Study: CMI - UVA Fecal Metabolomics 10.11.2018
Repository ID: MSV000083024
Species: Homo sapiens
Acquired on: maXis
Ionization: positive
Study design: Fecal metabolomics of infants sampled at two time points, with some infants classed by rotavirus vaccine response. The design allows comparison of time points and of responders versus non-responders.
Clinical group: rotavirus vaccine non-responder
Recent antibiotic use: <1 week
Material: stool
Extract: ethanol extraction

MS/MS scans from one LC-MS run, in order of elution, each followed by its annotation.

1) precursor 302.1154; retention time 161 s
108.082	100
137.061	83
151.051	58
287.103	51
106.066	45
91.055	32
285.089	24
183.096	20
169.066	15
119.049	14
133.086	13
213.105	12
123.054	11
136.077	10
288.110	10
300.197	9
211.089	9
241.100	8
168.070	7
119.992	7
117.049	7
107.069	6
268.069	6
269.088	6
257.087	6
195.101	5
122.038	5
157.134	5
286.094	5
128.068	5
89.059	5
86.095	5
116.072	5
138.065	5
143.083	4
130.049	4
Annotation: Tentative composition C15H16N3O4+. (p = 0.58).
Chance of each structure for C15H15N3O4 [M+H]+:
- 1-(3-methoxy-5-nitrophenyl)-3-(4-methylphenyl)urea, COc1cc(NC(=O)Nc2ccc(C)cc2)cc([N+](=O)[O-])c1 (0.22)
- 1-(2-methoxy-3-nitrophenyl)-3-(2-methylphenyl)urea, COc1c(NC(=O)Nc2ccccc2C)cccc1[N+](=O)[O-] (0.05)
- 1-(4-methoxy-2-nitrophenyl)-3-(2-methylphenyl)urea, COc1ccc(NC(=O)Nc2ccccc2C)c([N+](=O)[O-])c1 (0.04)
- other (0.69)
Peaks:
- 91.055 = C7H7+
- 106.066 = C7H8N+
- 108.082 = C7H10N+
- 116.072 = C5H10NO2+
- 136.077 = C8H10NO+
- 137.061 = C8H9O2+
- 143.083 = C6H11N2O2+
- 151.051 = C7H7N2O2+
- 169.066 = C12H9O+
- 211.089 = C13H11N2O+ (loss of C2H5NO3)
- 213.105 = C13H13N2O+ (loss of C2H3NO3)
- 241.100 = C14H13N2O2+ (loss of CH3NO2)
- 285.089 = C15H13N2O4+ (loss of NH3)

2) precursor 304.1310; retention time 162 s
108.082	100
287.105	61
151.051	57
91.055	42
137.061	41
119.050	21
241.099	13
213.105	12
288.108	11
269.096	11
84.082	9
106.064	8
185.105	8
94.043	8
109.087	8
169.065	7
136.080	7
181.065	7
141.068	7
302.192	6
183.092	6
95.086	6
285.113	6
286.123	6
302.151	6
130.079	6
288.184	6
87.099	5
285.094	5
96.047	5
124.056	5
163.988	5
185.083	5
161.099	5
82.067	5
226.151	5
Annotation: Ion C15H18N3O4+; neutral C15H17N3O4, RDBE 9; structure open.
Peaks:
- 84.082 = C5H10N+
- 91.055 = C7H7+
- 95.086 = C7H11+
- 108.082 = C7H10N+
- 119.050 = C8H7O+
- 137.061 = C8H9O2+
- 151.051 = C7H7N2O2+
- 185.083 = C9H13O4+
- 213.105 = C13H13N2O+ (loss of C2H5NO3)
- 241.099 = C14H13N2O2+ (loss of CH5NO2)
- 269.096 = C15H13N2O3+ (loss of H2O + NH3)
- 287.105 = C15H15N2O4+ (loss of NH3)

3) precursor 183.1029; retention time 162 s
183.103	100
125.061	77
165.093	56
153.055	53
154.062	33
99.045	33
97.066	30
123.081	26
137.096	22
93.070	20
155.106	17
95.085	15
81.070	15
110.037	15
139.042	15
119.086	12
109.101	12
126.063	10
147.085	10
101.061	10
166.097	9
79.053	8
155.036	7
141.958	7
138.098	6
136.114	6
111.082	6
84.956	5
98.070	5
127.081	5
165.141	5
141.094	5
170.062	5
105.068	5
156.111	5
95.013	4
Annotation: C10H15O3+; most likely C10H14O3 as [M+H]+. No structure assigned. (p = 0.86).
Peaks:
- 81.070 = C6H9+
- 93.070 = C7H9+ (loss of C3H6O3)
- 95.013 = C5H3O2+ (loss of C5H12O)
- 95.085 = C7H11+ (loss of C3H4O3)
- 97.066 = C6H9O+ (loss of C4H6O2)
- 99.045 = C5H7O2+ (loss of C5H8O)
- 101.061 = C5H9O2+ (loss of C5H6O)
- 109.101 = C8H13+ (loss of C2H2O3)
- 110.037 = C6H6O2+•
- 111.082 = C7H11O+ (loss of C3H4O2)
- 119.086 = C9H11+ (loss of CH2O2 + H2O)
- 123.081 = C8H11O+ (loss of C2H4O2)
- 125.061 = C7H9O2+ (loss of C3H6O)
- 137.096 = C9H13O+ (loss of CH2O2)
- 153.055 = C8H9O3+ (loss of C2H6)
- 154.062 = C8H10O3+•
- 165.093 = C10H13O2+ (loss of H2O)
- 183.103 = precursor
